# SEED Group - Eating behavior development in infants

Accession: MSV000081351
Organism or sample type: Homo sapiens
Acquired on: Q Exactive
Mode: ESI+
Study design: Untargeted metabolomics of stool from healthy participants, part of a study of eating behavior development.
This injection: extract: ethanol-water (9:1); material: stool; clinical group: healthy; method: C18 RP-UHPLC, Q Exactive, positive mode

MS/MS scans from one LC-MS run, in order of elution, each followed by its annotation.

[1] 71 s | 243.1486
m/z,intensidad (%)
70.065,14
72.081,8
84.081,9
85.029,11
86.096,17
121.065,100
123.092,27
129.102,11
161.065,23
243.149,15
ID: The ion is C15H19N2O+. Confidence 0.99.
Peaks:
243.149: precursor
129.102: C6H13N2O+
123.092: C7H11N2+
121.065: C8H9O+
86.096: C5H12N+
84.081: C5H10N+
72.081: C4H10N+
70.065: C4H8N+

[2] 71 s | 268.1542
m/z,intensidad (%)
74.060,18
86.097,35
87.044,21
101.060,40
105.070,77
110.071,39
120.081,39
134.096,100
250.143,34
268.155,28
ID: C14H22NO4+; most likely C14H21NO4 as [M+H]+. No structure assigned. Confidence 0.91.
Peaks:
268.155: precursor
250.143: C14H20NO3+ (H2O lost)
134.096: C9H12N+
120.081: C8H10N+
105.070: C8H9+
101.060: C5H9O2+
87.044: C4H7O2+
86.097: C5H12N+
74.060: C3H8NO+
Structure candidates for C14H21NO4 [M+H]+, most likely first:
2-methyl-6-(2-phenylethylamino)oxane-3,4,5-triol, CC1OC(NCCc2ccccc2)C(O)C(O)C1O 44%
2-(hydroxymethyl)-1-(2-phenylethyl)piperidine-3,4,5-triol, OCC1C(O)C(O)C(O)CN1CCc1ccccc1 3%
other 53%

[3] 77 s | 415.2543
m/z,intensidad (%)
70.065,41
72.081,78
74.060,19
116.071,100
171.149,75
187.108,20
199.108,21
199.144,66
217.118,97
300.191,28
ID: C19H35N4O6+; most likely C19H34N4O6 as [M+H]+. No structure assigned. Confidence 0.98.
Peaks:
300.191: C14H26N3O4+
217.118: C9H17N2O4+
199.144: C10H19N2O2+
199.108: C9H15N2O3+
187.108: C8H15N2O3+
171.149: C9H19N2O+
116.071: C5H10NO2+
74.060: C3H8NO+
72.081: C4H10N+
70.065: C4H8N+

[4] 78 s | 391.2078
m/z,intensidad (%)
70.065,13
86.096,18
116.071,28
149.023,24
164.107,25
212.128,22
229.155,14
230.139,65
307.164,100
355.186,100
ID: C17H31N2O8+; most likely C17H30N2O8 as [M+H]+. No structure assigned. Confidence 0.97.
Peaks:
355.186: C17H27N2O6+ (2 H2O lost)
307.164: C16H23N2O4+ (CH8O4 lost)
230.139: C11H20NO4+
229.155: C11H21N2O3+
212.128: C11H18NO3+
164.107: C10H14NO+
149.023: C8H5O3+
116.071: C5H10NO2+
86.096: C5H12N+
70.065: C4H8N+
Structure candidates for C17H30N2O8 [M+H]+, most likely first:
CC(C)CC(NCC(=O)C(O)C(O)C(O)CO)C(=O)N1CCCC1C(=O)O (in silico) 15%
other 85%

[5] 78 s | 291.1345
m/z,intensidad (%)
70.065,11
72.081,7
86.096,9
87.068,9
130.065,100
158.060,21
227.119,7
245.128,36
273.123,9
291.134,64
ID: C15H19N2O4+; most likely C15H18N2O4 as [M+H]+. No structure assigned. Confidence 0.97.
Peaks:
291.134: precursor
273.123: C15H17N2O3+ (H2O lost)
245.128: C14H17N2O2+ (CH2O2 lost)
227.119: C14H15N2O+ (CH2O2 + H2O lost)
158.060: C10H8NO+
130.065: C9H8N+
86.096: C5H12N+
72.081: C4H10N+
70.065: C4H8N+

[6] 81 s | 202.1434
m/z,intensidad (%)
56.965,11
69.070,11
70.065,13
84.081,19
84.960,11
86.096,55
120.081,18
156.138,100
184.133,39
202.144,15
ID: C10H20NO3+; most likely C10H19NO3 as [M+H]+. No structure assigned. Confidence 0.94.
Peaks:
202.144: precursor
184.133: C10H18NO2+ (H2O lost)
156.138: C9H18NO+ (CH2O2 lost)
120.081: C8H10N+ (C2H10O3 lost)
86.096: C5H12N+
84.081: C5H10N+
70.065: C4H8N+
69.070: C5H9+

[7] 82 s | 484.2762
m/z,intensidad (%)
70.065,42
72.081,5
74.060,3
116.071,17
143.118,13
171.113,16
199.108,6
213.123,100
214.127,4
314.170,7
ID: C22H38N5O7+; most likely C22H37N5O7 as [M+H]+. No structure assigned. Confidence 1.00.
Peaks:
314.170: C14H24N3O5+
213.123: C10H17N2O3+
199.108: C9H15N2O3+
171.113: C8H15N2O2+
143.118: C7H15N2O+
116.071: C5H10NO2+
72.081: C4H10N+
70.065: C4H8N+
Structure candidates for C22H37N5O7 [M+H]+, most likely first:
CC(N)C(=O)NC(C(=O)NC(C(=O)N1CCCC1C(=O)N1CCCC1C(=O)O)C(C)O)C(C)C (in silico) 16%
other 84%

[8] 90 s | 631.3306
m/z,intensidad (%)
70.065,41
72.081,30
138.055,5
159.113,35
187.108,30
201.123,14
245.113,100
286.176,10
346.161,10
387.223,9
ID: C27H47N6O11+; most likely C27H46N6O11 as [M+H]+. No structure assigned. Confidence 0.99.
Peaks:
346.161: C14H24N3O7+
286.176: C13H24N3O4+
245.113: C10H17N2O5+
201.123: C9H17N2O3+
187.108: C8H15N2O3+
159.113: C7H15N2O2+
138.055: C7H8NO2+
72.081: C4H10N+
70.065: C4H8N+

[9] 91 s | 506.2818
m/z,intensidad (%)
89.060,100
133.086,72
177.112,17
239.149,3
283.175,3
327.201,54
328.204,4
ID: C20H44NO13+; most likely C20H40O13 as [M+NH4]+. No structure assigned. Confidence 0.96.
Peaks:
327.201: C14H31O8+
177.112: C8H17O4+
89.060: C4H9O2+
Structure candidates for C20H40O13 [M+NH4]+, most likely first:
OCCOCCOCCOCCOCCOCCOCCOC1OC(CO)C(O)C(O)C1O (in silico) 20%
other 80%

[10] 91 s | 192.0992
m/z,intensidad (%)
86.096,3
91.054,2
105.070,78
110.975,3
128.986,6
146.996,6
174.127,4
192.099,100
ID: The ion is C9H15NNaO2+. Another ion of the same compound would help confirm this. Confidence 0.93.
Peaks:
192.099: precursor
105.070: C8H9+ (CH6NNaO2 lost)

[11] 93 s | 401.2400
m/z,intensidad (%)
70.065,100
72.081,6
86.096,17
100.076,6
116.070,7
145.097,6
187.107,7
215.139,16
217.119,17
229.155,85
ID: C18H33N4O6+; most likely C18H32N4O6 as [M+H]+. No structure assigned. Confidence 0.94.
Peaks:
229.155: C11H21N2O3+
217.119: C9H17N2O4+
215.139: C10H19N2O3+
187.107: C8H15N2O3+
145.097: C6H13N2O2+
116.070: C5H10NO2+
100.076: C5H10NO+
86.096: C5H12N+
72.081: C4H10N+
70.065: C4H8N+

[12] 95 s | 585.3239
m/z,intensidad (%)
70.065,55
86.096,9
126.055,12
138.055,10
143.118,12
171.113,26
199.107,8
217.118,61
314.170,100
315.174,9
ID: C26H45N6O9+; most likely C26H44N6O9 as [M+H]+. No structure assigned. Confidence 0.99.
Peaks:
314.170: C14H24N3O5+
217.118: C9H17N2O4+
199.107: C9H15N2O3+
171.113: C8H15N2O2+
143.118: C7H15N2O+
138.055: C7H8NO2+
126.055: C6H8NO2+
86.096: C5H12N+
70.065: C4H8N+

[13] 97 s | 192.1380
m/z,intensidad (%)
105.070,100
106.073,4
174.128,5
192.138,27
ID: The ion is C12H18NO+. Confidence 0.96.
Peaks:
192.138: precursor
174.128: C12H16N+ (H2O lost)
105.070: C8H9+ (C4H9NO lost)

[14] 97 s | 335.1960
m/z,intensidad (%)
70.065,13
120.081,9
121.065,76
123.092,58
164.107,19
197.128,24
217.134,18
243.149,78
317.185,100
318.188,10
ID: The ion is C18H27N2O4+. Confidence 0.99.
Peaks:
317.185: C18H25N2O3+ (H2O lost)
243.149: C15H19N2O+ (C3H8O3 lost)
217.134: C13H17N2O+
197.128: C10H17N2O2+
164.107: C10H14NO+
123.092: C7H11N2+
121.065: C8H9O+
120.081: C8H10N+
70.065: C4H8N+

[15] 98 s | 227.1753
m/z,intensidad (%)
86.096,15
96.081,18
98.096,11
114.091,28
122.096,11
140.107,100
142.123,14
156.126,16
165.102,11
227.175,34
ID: C12H23N2O2+; most likely C12H22N2O2 as [M+H]+. No structure assigned. Confidence 0.85.
Peaks:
227.175: precursor
165.102: C9H13N2O+ (C3H10O lost)
142.123: C8H16NO+ (C4H7NO lost)
140.107: C8H14NO+ (C4H9NO lost)
122.096: C8H12N+
114.091: C6H12NO+
98.096: C6H12N+
96.081: C6H10N+
86.096: C5H12N+

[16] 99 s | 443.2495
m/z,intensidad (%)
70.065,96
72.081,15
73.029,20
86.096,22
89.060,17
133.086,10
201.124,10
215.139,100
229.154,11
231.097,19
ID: C20H35N4O7+; most likely C20H34N4O7 as [M+H]+. No structure assigned. Confidence 0.97.
Peaks:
231.097: C9H15N2O5+
229.154: C11H21N2O3+
215.139: C10H19N2O3+
201.124: C9H17N2O3+
89.060: C4H9O2+
86.096: C5H12N+
73.029: C3H5O2+
72.081: C4H10N+
70.065: C4H8N+

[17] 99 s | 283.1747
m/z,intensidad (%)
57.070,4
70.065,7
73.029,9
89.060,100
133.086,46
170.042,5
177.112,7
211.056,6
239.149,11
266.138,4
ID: [M+H]+ of C12H26O7. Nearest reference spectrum Hexaethylene glycol, OCCOCCOCCOCCOCCOCCO; the fit is partial, so an isomer is as likely.
Peaks:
239.149: C10H23O6+ (C2H4O lost)
177.112: C8H17O4+
89.060: C4H9O2+

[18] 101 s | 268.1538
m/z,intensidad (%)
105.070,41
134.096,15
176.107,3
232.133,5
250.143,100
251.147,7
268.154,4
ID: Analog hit: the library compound | OCC(O)C(O)C(O)C(CO)NCCc1ccccc1 | [M+H]+ | delta -18.0106 | -H2O. That gives C14H22NO4+. Reads as water lost: an anhydro form, or an in-source dehydration ion of the same compound. The scaffold is a hypothesis.
Peaks:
268.154: precursor
250.143: C14H20NO3+ (H2O lost)
232.133: C14H18NO2+ (2 H2O lost)
176.107: C11H14NO+ (C3H8O3 lost)
134.096: C9H12N+
105.070: C8H9+

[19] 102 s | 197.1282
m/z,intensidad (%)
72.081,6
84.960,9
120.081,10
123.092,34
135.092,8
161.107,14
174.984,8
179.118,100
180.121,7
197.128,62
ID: The ion is C10H17N2O2+. Confidence 1.00.
Peaks:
197.128: precursor
179.118: C10H15N2O+ (H2O lost)
161.107: C10H13N2+ (2 H2O lost)
135.092: C8H11N2+ (C2H6O2 lost)
123.092: C7H11N2+ (C3H6O2 lost)
120.081: C8H10N+ (C2H7NO2 lost)
72.081: C4H10N+

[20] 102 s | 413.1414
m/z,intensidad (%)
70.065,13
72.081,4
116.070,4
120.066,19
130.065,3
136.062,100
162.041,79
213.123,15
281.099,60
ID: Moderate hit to N6-Threonylcarbamoyladenosine, CC(O)C(NC(=O)Nc1ncnc2c1ncn2C1OC(CO)C(O)C1O)C(=O)O; C15H20N6O8 as [M+H]+. The formula is firmer than the structure.
Peaks:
281.099: C10H13N6O4+
162.041: C6H4N5O+
136.062: C5H6N5+
120.066: C4H10NO3+

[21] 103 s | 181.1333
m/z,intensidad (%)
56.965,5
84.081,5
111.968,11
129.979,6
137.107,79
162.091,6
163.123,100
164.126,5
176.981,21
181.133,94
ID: The ion is C10H17N2O+. Confidence 0.99.
Peaks:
181.133: precursor
163.123: C10H15N2+ (H2O lost)
137.107: C8H13N2+ (C2H4O lost)
84.081: C5H10N+ (C5H7NO lost)

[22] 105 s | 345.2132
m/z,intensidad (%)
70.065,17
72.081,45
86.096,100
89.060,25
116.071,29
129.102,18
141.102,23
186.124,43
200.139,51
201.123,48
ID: C15H29N4O5+; most likely C15H28N4O5 as [M+H]+. No structure assigned. Confidence 0.96.
Peaks:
201.123: C9H17N2O3+
200.139: C9H18N3O2+
186.124: C8H16N3O2+
141.102: C7H13N2O+
129.102: C6H13N2O+
116.071: C5H10NO2+
89.060: C4H9O2+
86.096: C5H12N+
72.081: C4H10N+
70.065: C4H8N+

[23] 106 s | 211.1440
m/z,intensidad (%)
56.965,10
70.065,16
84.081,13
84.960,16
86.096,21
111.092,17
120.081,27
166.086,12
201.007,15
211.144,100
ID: The ion is C11H19N2O2+. Confidence 0.97.
Peaks:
211.144: precursor
166.086: C9H12NO2+ (C2H7N lost)
120.081: C8H10N+ (C3H9NO2 lost)
111.092: C6H11N2+
86.096: C5H12N+
84.081: C5H10N+
70.065: C4H8N+

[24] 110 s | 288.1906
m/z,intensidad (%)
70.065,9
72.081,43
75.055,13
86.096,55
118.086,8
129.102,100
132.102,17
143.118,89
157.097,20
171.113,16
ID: C13H26N3O4+; most likely C13H25N3O4 as [M+H]+. No structure assigned. Confidence 0.99.
Peaks:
171.113: C8H15N2O2+
157.097: C7H13N2O2+
143.118: C7H15N2O+
132.102: C6H14NO2+
129.102: C6H13N2O+
118.086: C5H12NO2+
86.096: C5H12N+
75.055: C2H7N2O+
72.081: C4H10N+
70.065: C4H8N+
Structure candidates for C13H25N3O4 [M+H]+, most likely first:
Gly-Ile-Val, CCC(C)C(NC(=O)CN)C(=O)NC(C(=O)O)C(C)C 7%
Gly-Val-Ile, CCC(C)C(NC(=O)C(NC(=O)CN)C(C)C)C(=O)O 6%
other 87%

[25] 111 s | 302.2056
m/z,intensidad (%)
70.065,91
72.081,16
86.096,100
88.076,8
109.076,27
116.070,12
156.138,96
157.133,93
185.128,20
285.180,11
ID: C14H28N3O4+; most likely C14H27N3O4 as [M+H]+. No structure assigned. Confidence 0.93.
Peaks:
285.180: C14H25N2O4+ (NH3 lost)
185.128: C9H17N2O2+
157.133: C8H17N2O+
156.138: C9H18NO+
116.070: C5H10NO2+
109.076: C6H9N2+
88.076: C4H10NO+
86.096: C5H12N+
72.081: C4H10N+
70.065: C4H8N+
Structure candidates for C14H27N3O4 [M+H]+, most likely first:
Ala-Ile-Val, CCC(C)C(NC(=O)C(C)N)C(=O)NC(C(=O)O)C(C)C 10%
Ala-Leu-Val, CC(C)CC(NC(=O)C(C)N)C(=O)NC(C(=O)O)C(C)C 5%
other 85%

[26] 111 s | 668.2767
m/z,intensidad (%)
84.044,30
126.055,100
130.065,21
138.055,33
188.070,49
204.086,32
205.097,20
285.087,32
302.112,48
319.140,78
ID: C29H42N5O13+; most likely C29H41N5O13 as [M+H]+. No structure assigned. Confidence 0.92.
Peaks:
302.112: C15H16N3O4+
285.087: C15H13N2O4+
205.097: C11H13N2O2+
204.086: C8H14NO5+
188.070: C11H10NO2+
138.055: C7H8NO2+
130.065: C9H8N+
126.055: C6H8NO2+
84.044: C4H6NO+

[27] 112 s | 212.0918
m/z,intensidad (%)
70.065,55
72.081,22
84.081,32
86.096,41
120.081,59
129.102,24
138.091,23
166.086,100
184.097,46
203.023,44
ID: C10H14NO4+; most likely C10H13NO4 as [M+H]+. No structure assigned. Confidence 0.84.
Peaks:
184.097: C9H14NO3+ (CO lost)
166.086: C9H12NO2+ (CH2O2 lost)
138.091: C8H12NO+ (C2H2O3 lost)
120.081: C8H10N+ (C2H4O4 lost)
84.081: C5H10N+
72.081: C4H10N+
70.065: C4H8N+

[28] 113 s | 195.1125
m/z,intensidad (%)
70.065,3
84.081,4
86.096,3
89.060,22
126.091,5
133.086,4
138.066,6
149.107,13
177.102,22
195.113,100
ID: The ion is C10H15N2O2+. Confidence 0.99.
Peaks:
195.113: precursor
177.102: C10H13N2O+ (H2O lost)
149.107: C9H13N2+ (CH2O2 lost)
126.091: C7H12NO+ (C3H3NO lost)
86.096: C5H12N+
84.081: C5H10N+
70.065: C4H8N+

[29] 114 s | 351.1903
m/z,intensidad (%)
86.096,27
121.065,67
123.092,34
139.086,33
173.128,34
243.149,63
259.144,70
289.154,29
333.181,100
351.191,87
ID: Tentative composition C18H27N2O5+. Confidence 0.78.
Peaks:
351.191: precursor
333.181: C18H25N2O4+ (H2O lost)
289.154: C16H21N2O3+ (C2H6O2 lost)
259.144: C15H19N2O2+ (C3H8O3 lost)
243.149: C15H19N2O+
173.128: C8H17N2O2+
139.086: C7H11N2O+
123.092: C7H11N2+
121.065: C8H9O+
86.096: C5H12N+

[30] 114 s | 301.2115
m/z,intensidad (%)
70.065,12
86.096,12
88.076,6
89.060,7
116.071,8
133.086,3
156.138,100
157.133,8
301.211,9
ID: C15H29N2O4+ fits the precursor and fragments; [M+H]+ of C15H28N2O4. Structure not assigned.
Peaks:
301.211: precursor
157.133: C8H17N2O+
156.138: C9H18NO+
116.071: C5H10NO2+
88.076: C4H10NO+
86.096: C5H12N+
70.065: C4H8N+

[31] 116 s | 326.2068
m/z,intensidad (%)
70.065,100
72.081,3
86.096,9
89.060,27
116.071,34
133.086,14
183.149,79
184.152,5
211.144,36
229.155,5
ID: C16H28N3O4+; most likely C16H27N3O4 as [M+H]+. No structure assigned. Confidence 0.97.
Peaks:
229.155: C11H21N2O3+ (C5H7NO lost)
211.144: C11H19N2O2+
183.149: C10H19N2O+
116.071: C5H10NO2+
86.096: C5H12N+
70.065: C4H8N+

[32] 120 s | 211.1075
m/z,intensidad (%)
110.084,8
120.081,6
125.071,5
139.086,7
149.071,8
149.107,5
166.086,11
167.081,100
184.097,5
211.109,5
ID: C10H15N2O3+; most likely C10H14N2O3 as [M+H]+. No structure assigned. Confidence 0.84.
Peaks:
211.109: precursor
184.097: C9H14NO3+ (HCN lost)
167.081: C8H11N2O2+ (C2H4O lost)
166.086: C9H12NO2+ (CH3NO lost)
149.107: C9H13N2+ (CH2O3 lost)
149.071: C8H9N2O+ (C2H6O2 lost)
139.086: C7H11N2O+ (C3H4O2 lost)
125.071: C6H9N2O+ (C4H6O2 lost)
120.081: C8H10N+ (C2H5NO3 lost)

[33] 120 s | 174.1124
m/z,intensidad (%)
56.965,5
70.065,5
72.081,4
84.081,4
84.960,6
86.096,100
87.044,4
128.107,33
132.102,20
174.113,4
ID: C8H16NO3+; most likely C8H15NO3 as [M+H]+. No structure assigned. Confidence 0.98.
Peaks:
174.113: precursor
132.102: C6H14NO2+ (C2H2O lost)
128.107: C7H14NO+ (CH2O2 lost)
86.096: C5H12N+ (C3H4O3 lost)
84.081: C5H10N+ (C3H6O3 lost)
70.065: C4H8N+
Structure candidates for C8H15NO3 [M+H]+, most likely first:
N-acetyl-l-leucine, CC(=O)NC(CC(C)C)C(=O)O 15%
N-Acetyl-allo-isoleucine, CCC(C)C(NC(C)=O)C(=O)O 9%
N-acetyl-d-norleucine, CCCCC(NC(C)=O)C(=O)O 8%
other 68%

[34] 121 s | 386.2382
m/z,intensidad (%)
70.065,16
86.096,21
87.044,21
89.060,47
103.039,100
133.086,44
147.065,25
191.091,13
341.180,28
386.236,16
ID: The ion is C16H36NO9+. Confidence 0.98.
Peaks:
386.236: precursor
341.180: C14H29O9+ (C2H7N lost)
191.091: C8H15O5+
147.065: C6H11O4+
103.039: C4H7O3+
89.060: C4H9O2+
87.044: C4H7O2+

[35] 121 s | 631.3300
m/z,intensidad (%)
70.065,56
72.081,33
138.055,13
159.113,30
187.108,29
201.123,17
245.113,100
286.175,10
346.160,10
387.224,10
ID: C27H47N6O11+; most likely C27H46N6O11 as [M+H]+. No structure assigned. Confidence 0.97.
Peaks:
245.113: C10H17N2O5+
201.123: C9H17N2O3+
187.108: C8H15N2O3+
159.113: C7H15N2O2+
138.055: C7H8NO2+
72.081: C4H10N+
70.065: C4H8N+

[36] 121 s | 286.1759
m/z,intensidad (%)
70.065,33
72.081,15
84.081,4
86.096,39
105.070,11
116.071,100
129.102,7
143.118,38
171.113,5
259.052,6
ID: The ion is C13H24N3O4+. Likely class: Carboxylic acids and derivatives. Confidence 1.00.
Peaks:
171.113: C8H15N2O2+
143.118: C7H15N2O+
129.102: C6H13N2O+
116.071: C5H10NO2+
105.070: C8H9+
86.096: C5H12N+
72.081: C4H10N+
70.065: C4H8N+

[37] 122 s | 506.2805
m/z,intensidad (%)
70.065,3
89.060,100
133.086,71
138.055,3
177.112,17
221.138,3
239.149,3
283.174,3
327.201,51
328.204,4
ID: C20H44NO13+; most likely C20H40O13 as [M+NH4]+. No structure assigned. Confidence 0.96.
Peaks:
327.201: C14H31O8+
177.112: C8H17O4+
89.060: C4H9O2+
Structure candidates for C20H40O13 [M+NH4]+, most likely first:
OCCOCCOCCOCCOCCOCCOCCOC1OC(CO)C(O)C(O)C1O (in silico) 20%
other 80%

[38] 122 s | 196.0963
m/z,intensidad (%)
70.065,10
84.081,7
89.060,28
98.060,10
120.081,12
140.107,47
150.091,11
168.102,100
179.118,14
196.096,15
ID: C10H14NO3+; most likely C10H13NO3 as [M+H]+. No structure assigned. Confidence 0.72.
Peaks:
196.096: precursor
168.102: C9H14NO2+ (CO lost)
150.091: C9H12NO+ (CH2O2 lost)
140.107: C8H14NO+ (C2O2 lost)
120.081: C8H10N+ (C2H4O3 lost)
98.060: C5H8NO+ (C5H6O2 lost)
89.060: C4H9O2+
84.081: C5H10N+
70.065: C4H8N+
